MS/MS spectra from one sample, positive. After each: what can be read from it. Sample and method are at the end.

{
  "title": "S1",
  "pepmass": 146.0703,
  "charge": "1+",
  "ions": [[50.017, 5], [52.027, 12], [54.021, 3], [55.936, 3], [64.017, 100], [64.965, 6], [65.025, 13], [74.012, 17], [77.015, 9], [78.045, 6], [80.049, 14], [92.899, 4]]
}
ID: C8H8N3+ fits the precursor and fragments; [M+H]+ of C8H7N3. Structure not assigned. Observed at 0.4 min.
Peak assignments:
  80.049 = C5H6N+
  77.015 = C4HN2+
  64.017 = C4H2N+

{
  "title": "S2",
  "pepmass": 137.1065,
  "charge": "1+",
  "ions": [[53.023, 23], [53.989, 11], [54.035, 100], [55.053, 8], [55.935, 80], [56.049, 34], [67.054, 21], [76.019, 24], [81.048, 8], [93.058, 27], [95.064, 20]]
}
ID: C8H13N2+; most likely C8H12N2 as [M+H]+. No structure assigned. Confidence 0.98. Observed at 0.6 min.
Chance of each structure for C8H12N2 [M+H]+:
  2,3,5,6-Tetramethylpyrazine, Cc1nc(C)c(C)nc1C 34%
  none of these 66%
Peak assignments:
  67.054 = C5H7+
  56.049 = C3H6N+
  55.053 = C4H7+
  54.035 = C3H4N+

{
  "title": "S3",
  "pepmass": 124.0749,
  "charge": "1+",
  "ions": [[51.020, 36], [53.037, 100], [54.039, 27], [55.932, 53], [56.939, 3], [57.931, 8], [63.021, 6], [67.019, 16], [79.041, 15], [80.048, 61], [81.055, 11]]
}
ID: C7H10NO+; most likely C7H9NO as [M+H]+. No structure assigned. Confidence 0.90. Observed at 0.5 min.
Chance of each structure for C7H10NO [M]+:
  2-pyridin-1-ium-1-ylethanol, OCC[n+]1ccccc1 17%
  none of these 83%
Peak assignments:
  80.048 = C5H6N+
  67.019 = C4H3O+
  53.037 = C4H5+

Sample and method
Organism: Antarctic bacteria
Mass spectrometer: Agilent QTOF
Study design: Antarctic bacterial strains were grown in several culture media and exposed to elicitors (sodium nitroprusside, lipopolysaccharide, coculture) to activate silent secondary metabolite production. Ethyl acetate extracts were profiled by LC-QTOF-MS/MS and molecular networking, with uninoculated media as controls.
Sample metadata: medium: YES
Data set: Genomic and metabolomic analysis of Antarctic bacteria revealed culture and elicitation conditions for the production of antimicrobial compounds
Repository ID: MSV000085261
